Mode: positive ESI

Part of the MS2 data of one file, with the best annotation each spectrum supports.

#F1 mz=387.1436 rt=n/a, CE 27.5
65.0394:5[C5H5+] 94.0417:4 103.0546:14[C8H7+] 122.0366:8 131.0492:14[C9H7O+] 137.0597:100[C8H9O2+] 145.0648:4[C10H9O+] 148.0519:7 151.0392:38[C8H7O3+] 151.0504:5 153.0546:4[C8H9O3+] 163.0754:14[C10H11O2+] 167.0704:12[C9H11O3+] 181.0494:60[C9H9O4+] 191.0701:53[C11H11O3+] 205.0859:5[C12H13O3+] 357.1323:13 387.1432:33[C21H23O7+ (precursor)]
Result: Composition C21H23O7+; not identified further. (p = 1.00)

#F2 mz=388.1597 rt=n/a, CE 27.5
57.0344:6[C3H5O+] 69.0342:48[C4H5O+] 71.0499:9[C4H7O+] 81.0341:29[C5H5O+] 85.0290:54[C4H5O2+] 87.0082:30[C3H3O3+] 97.0289:70[C5H5O2+] 99.0445:24[C5H7O2+] 105.0185:22[C3H5O4+] 105.0702:9[C8H9+] 109.0287:9[C6H5O2+] 127.0390:100[C6H7O3+] 137.0597:54[C8H9O2+] 138.0629:28 145.0494:69[C6H9O4+] 231.0498:67[C9H11O7+] 249.0603:22[C9H13O8+] 358.1357:11
Result: Likely formula C17H22O9 ([M+NH4]+, ion C17H26NO9+). Likely class: Organooxygen compounds. (p = 0.97).
Candidates for C17H22O9 [M+NH4]+, with the chance of each: O=C(O)CC(=O)OCC1OC(OCCc2ccccc2)C(O)C(O)C1O (in silico): 19%; other: 81%

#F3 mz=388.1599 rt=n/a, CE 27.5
55.0187:11[C3H3O+] 69.0342:36[C4H5O+] 73.0291:9[C3H5O2+] 81.0341:30[C5H5O+] 85.0290:100[C4H5O2+] 87.0082:38[C3H3O3+] 97.0288:43[C5H5O2+] 99.0446:16[C5H7O2+] 105.0186:42[C3H5O4+] 108.0447:10 109.0287:32[C6H5O2+] 127.0391:77[C6H7O3+] 137.0597:22[C8H9O2+] 138.0630:13 145.0494:39[C6H9O4+] 159.0288:27[C6H7O5+] 181.0497:9[C9H9O4+] 231.0497:14[C9H11O7+]
Result: Likely formula C17H22O9 ([M+NH4]+, ion C17H26NO9+). Likely class: Organooxygen compounds. (p = 0.97).
Candidates for C17H22O9 [M+NH4]+, with the chance of each: O=C(O)CC(=O)OCC1OC(OCCc2ccccc2)C(O)C(O)C1O (in silico): 15%; other: 85%

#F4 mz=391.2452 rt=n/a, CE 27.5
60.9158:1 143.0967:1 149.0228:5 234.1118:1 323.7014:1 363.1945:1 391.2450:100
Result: Unassigned.

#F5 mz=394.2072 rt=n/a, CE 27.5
69.0343:38[C4H5O+] 69.0706:66[C5H9+] 81.0341:30[C5H5O+] 81.0705:22[C6H9+] 85.0290:100[C4H5O2+] 87.0083:35[C3H3O3+] 95.0860:28[C7H11+] 97.0289:29[C5H5O2+] 105.0185:40[C3H5O4+] 109.0288:25[C6H5O2+] 111.1169:16[C8H15+] 119.0856:18[C9H11+] 127.0391:49[C6H7O3+] 145.0493:21[C6H9O4+] 161.1325:30[C12H17+] 179.1431:40[C12H19O+] 197.1535:17[C12H21O2+] 323.1491:17[C17H23O6+ loss of H9NO3]
Result: Likely formula C17H28O9 ([M+NH4]+, ion C17H32NO9+). (p = 0.95).
Candidates for C17H28O9 [M+NH4]+, with the chance of each: C=CCCCCCCOC1OC(COC(=O)CC(=O)O)C(O)C(O)C1O (in silico): 14%; other: 86%

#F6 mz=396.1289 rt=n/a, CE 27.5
111.0443:8[C6H7O2+] 117.0338:6[C8H5O+] 130.0497:5 135.0439:26[C8H7O2+] 139.0389:37[C7H7O3+] 145.0284:13[C9H5O2+] 163.0390:100[C9H7O3+] 181.0490:25[C9H9O4+] 217.0860:5[C13H13O3+] 219.0268:9 235.0941:5 248.7406:4 248.7668:4
Result: Likely formula C18H18O9 ([M+NH4]+, ion C18H22NO9+). (p = 0.98).
Candidates for C18H18O9 [M+NH4]+, with the chance of each: O=C(CC(O)c1ccc(O)c(O)c1)OC(Cc1ccc(O)c(O)c1)C(=O)O (in silico): 10%; other: 90%

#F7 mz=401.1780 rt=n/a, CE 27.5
227.0517:1 271.0424:1[C9H12NaO8+] 315.1770:2 357.1878:15[C16H30NaO7+ loss of CO2] 358.1900:1 401.1777:100[C17H30NaO9+ (precursor)]
Result: Likely formula C17H30O9 ([M+Na]+, ion C17H30NaO9+). (p = 0.99).
Candidates for C17H30O9 [M+Na]+, with the chance of each: CCCCCCCCOC1OC(COC(=O)CC(=O)O)C(O)C(O)C1O (in silico): 20%; other: 80%

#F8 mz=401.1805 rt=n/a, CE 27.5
69.0343:22[C4H5O+] 71.0499:39[C4H7O+] 81.0342:14[C5H5O+] 81.0705:13[C6H9+] 85.0290:35[C4H5O2+] 107.0496:17[C7H7O+] 123.0443:16[C7H7O2+] 151.0753:84[C9H11O2+] 159.0804:16[C11H11O+] 167.0704:35[C9H11O3+] 169.0860:100[C9H13O3+] 175.1118:13[C12H15O+] 203.1064:60[C13H15O2+] 221.1167:21[C13H17O3+] 239.1274:34[C13H19O4+] 315.0861:20 330.1097:21 383.1488:23
Result: Composition C19H29O9+; not identified further. (p = 0.90)

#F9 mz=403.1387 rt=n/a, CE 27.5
55.0187:36[C3H3O+] 103.0546:22[C8H7+] 122.0366:10[C7H6O2+•] 131.0492:27[C9H7O+] 137.0597:100[C8H9O2+] 145.0649:6[C10H9O+] 151.0390:14[C8H7O3+] 167.0703:25[C9H11O3+] 177.0544:9[C10H9O3+] 181.0495:44[C9H9O4+] 191.0701:14[C11H11O3+] 207.0643:7 209.0806:8[C11H13O4+] 219.0652:8[C12H11O4+] 251.0914:25[C13H15O5+] 289.1067:8[C16H17O5+] 373.1281:7[C20H21O7+ loss of CH2O] 403.1383:34[C21H23O8+ (precursor)]
Result: Likely formula C21H22O8 ([M+H]+, ion C21H23O8+). (p = 0.92)

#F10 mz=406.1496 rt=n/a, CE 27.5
75.0448:100[C3H7O2+] 222.0759:5[C11H12NO4+] 250.0708:7[C12H12NO5+] 300.0865:5[C16H14NO5+] 314.1024:11[C17H16NO5+ loss of C3H8O3] 330.0967:7[C17H16NO6+ loss of C3H8O2] 342.0968:20[C18H16NO6+ loss of C2H8O2] 374.1232:9[C19H20NO7+ loss of CH4O] 406.1494:29[C20H24NO8+ (precursor)]
Result: Likely formula C20H23NO8 ([M+H]+, ion C20H24NO8+). (p = 0.92)

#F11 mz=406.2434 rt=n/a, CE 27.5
85.0288:27[C4H5O2+] 93.0704:17[C7H9+] 95.0859:31[C7H11+] 105.0701:24[C8H9+] 107.0858:23[C8H11+] 119.0856:17[C9H11+] 131.0857:20[C10H11+] 133.1011:23[C10H13+] 173.1323:100[C13H17+] 191.1430:71[C13H19O+] 209.1535:18[C13H21O2+] 227.1647:31[C13H23O3+] 259.1113:24 265.0982:24 293.0915:17 311.1029:25 363.1050:49 389.1335:19
Result: Likely formula C19H32O8 ([M+NH4]+, ion C19H36NO8+). (p = 0.99)

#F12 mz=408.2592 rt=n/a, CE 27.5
69.0708:23[C5H9+] 79.0552:19[C6H7+] 81.0707:37[C6H9+] 85.0292:21[C4H5O2+] 91.0551:20[C7H7+] 95.0862:32[C7H11+] 109.1015:33[C8H13+] 119.0857:31[C9H11+] 123.1172:26[C9H15+] 127.0391:23[C6H7O3+] 133.1011:44[C10H13+] 135.1170:38[C10H15+] 147.1172:26[C11H15+] 149.1331:21[C11H17+] 175.1482:50[C13H19+] 193.1592:47[C13H21O+] 211.1691:100[C13H23O2+] 229.1434:82[C12H21O4+]
Result: Likely formula C19H34O8 ([M+NH4]+, ion C19H38NO8+). (p = 0.96)

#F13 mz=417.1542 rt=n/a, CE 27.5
117.0702:5[C9H9+] 123.0442:8[C7H7O2+] 145.0648:9[C10H9O+] 155.0602:5 167.0702:100[C9H11O3+] 173.0598:15[C11H9O2+] 181.0494:20[C9H9O4+] 233.0810:8[C13H13O4+] 373.1831:14 387.1429:13
Result: Composition C22H25O8+; not identified further. (p = 0.99).
Candidates for C22H26O9 [M+H-H2O]+, with the chance of each: Ciwujiatone, COc1cc(C(=O)C2COC(c3cc(OC)c(O)c(OC)c3)C2CO)cc(OC)c1O: 34%; other: 66%

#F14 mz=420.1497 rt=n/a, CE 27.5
53.0393:13[C4H5+] 69.0342:27[C4H5O+] 81.0342:29[C5H5O+] 85.0290:100[C4H5O2+] 87.0081:38[C3H3O3+] 97.0288:27[C5H5O2+] 99.0444:12[C5H7O2+] 105.0185:42[C3H5O4+] 109.0286:32[C6H5O2+] 127.0391:54[C6H7O3+] 137.0596:32[C8H9O2+] 145.0496:27[C6H9O4+] 159.0288:17[C6H7O5+] 179.0703:25[C10H11O3+] 221.0797:13 231.0497:16[C9H11O7+] 245.0808:20[C14H13O4+] 263.0905:23
Result: Likely formula C17H22O11 ([M+NH4]+, ion C17H26NO11+). (p = 0.98).
Candidates for C17H22O11 [M+NH4]+, with the chance of each: O=C(O)CC(=O)OCC1OC(OCCc2ccc(O)c(O)c2)C(O)C(O)C1O (in silico): 13%; other: 87%

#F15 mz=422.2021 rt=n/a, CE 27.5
69.0342:34[C4H5O+] 69.0706:63[C5H9+] 81.0341:19[C5H5O+] 85.0290:78[C4H5O2+] 87.0082:40[C3H3O3+] 95.0858:16[C7H11+] 97.0289:37[C5H5O2+] 105.0186:49[C3H5O4+] 109.0288:28[C6H5O2+] 111.1170:58[C8H15+] 127.0391:63[C6H7O3+] 137.0597:19[C8H9O2+] 139.1117:74[C9H15O+] 145.0494:29[C6H9O4+] 157.1222:100[C9H17O2+] 167.0700:18[C9H11O3+] 175.0753:34[C11H11O2+] 233.0806:51
Result: Likely formula C18H28O10 ([M+NH4]+, ion C18H32NO10+). (p = 0.96)

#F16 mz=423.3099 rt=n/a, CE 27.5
57.0705:8[C4H9+] 67.0550:11[C5H7+] 71.0861:8[C5H11+] 79.0548:9[C6H7+] 81.0705:25[C6H9+] 89.0602:10 93.0705:12[C7H9+] 95.0859:19[C7H11+] 105.0703:11[C8H9+] 107.0858:10[C8H11+] 109.0650:19[C7H9O+] 109.1016:9[C8H13+] 119.0856:10[C9H11+] 123.0805:31[C8H11O+] 179.1429:82[C12H19O+] 331.2625:30[C22H35O2+ loss of C3H8O3] 349.2738:8[C22H37O3+ loss of C3H6O2] 423.3101:100[C25H43O5+ (precursor)]
Result: Likely formula C25H42O5 ([M+H]+, ion C25H43O5+). (p = 0.81).
Candidates for C25H42O5 [M+H]+, with the chance of each: CCCCCc1oc(C=CCCCCCCCCC(=O)OCC(O)CO)c(C)c1C (in silico): 16%; other: 84%

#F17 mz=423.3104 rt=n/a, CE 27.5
55.0551:8[C4H7+] 67.0550:10[C5H7+] 69.0707:8[C5H9+] 81.0706:19[C6H9+] 89.0602:11 91.0549:9[C7H7+] 93.0705:10[C7H9+] 95.0862:15[C7H11+] 105.0704:10[C8H9+] 107.0860:8[C8H11+] 109.0652:8[C7H9O+] 109.1015:10[C8H13+] 119.0856:7[C9H11+] 123.0807:46[C8H11O+] 147.1168:11[C11H15+] 179.1433:13[C12H19O+] 331.2633:40[C22H35O2+ loss of C3H8O3] 423.3105:100[C25H43O5+ (precursor)]
Result: Composition C25H43O5+; not identified further. (p = 0.98)

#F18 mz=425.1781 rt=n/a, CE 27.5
245.0633:7[C8H14NaO7+] 289.0529:100[C9H14NaO9+] 425.1771:62[C19H30NaO9+ (precursor)]
Result: Likely formula C19H30O9 ([M+Na]+, ion C19H30NaO9+). (p = 0.99).
Candidates for C19H30O9 [M+Na]+, with the chance of each: C=CC(C)(CCC=C(C)C)OC1OC(COC(=O)CC(=O)O)C(O)C(O)C1O: 30%; CC(C)=CCCC(C)=CCOC1OC(COC(=O)CC(=O)O)C(O)C(O)C1O: 26%; other: 44%

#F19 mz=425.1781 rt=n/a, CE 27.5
81.0705:1[C6H9+] 163.0388:1[C9H7O3+] 218.0816:1 271.0423:1[C9H12NaO8+] 339.1777:3[C16H28NaO6+ loss of C3H2O3] 381.1883:19[C18H30NaO7+ loss of CO2] 382.1916:1 425.1779:100[C19H30NaO9+ (precursor)]
Result: Likely formula C19H30O9 ([M+Na]+, ion C19H30NaO9+). Likely class: Prenol lipids. (p = 0.94).
Candidates for C19H30O9 [M+Na]+, with the chance of each: C=CC(C)(CCC=C(C)C)OC1OC(COC(=O)CC(=O)O)C(O)C(O)C1O: 13%; CC(C)=CCCC(C)=CCOC1OC(COC(=O)CC(=O)O)C(O)C(O)C1O: 12%; other: 75%

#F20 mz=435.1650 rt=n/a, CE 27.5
65.0394:8[C5H5+] 79.0549:9[C6H7+] 107.0494:17[C7H7O+] 145.0647:9[C10H9O+] 153.1273:7[C10H17O+] 167.0703:50[C9H11O3+] 171.0652:7[C8H11O4+] 172.0518:12[C11H8O2+•] 181.0494:100[C9H9O4+] 187.0750:9[C12H11O2+] 201.0544:7[C12H9O3+] 218.0570:7 221.0801:7 233.0806:62[C13H13O4+] 263.0917:13[C14H15O5+] 387.1439:9[C21H23O7+ loss of CH4O2] 399.1444:6[C22H23O7+ loss of 2 H2O] 417.1538:30[C22H25O8+ loss of H2O]
Result: Likely formula C22H26O9 ([M+H]+, ion C22H27O9+). Likely class: Furanoid lignans. (p = 0.99).
Candidates for C22H26O9 [M+H]+, with the chance of each: Ciwujiatone, COc1cc(C(=O)C2COC(c3cc(OC)c(O)c(OC)c3)C2CO)cc(OC)c1O: 45%; other: 55%
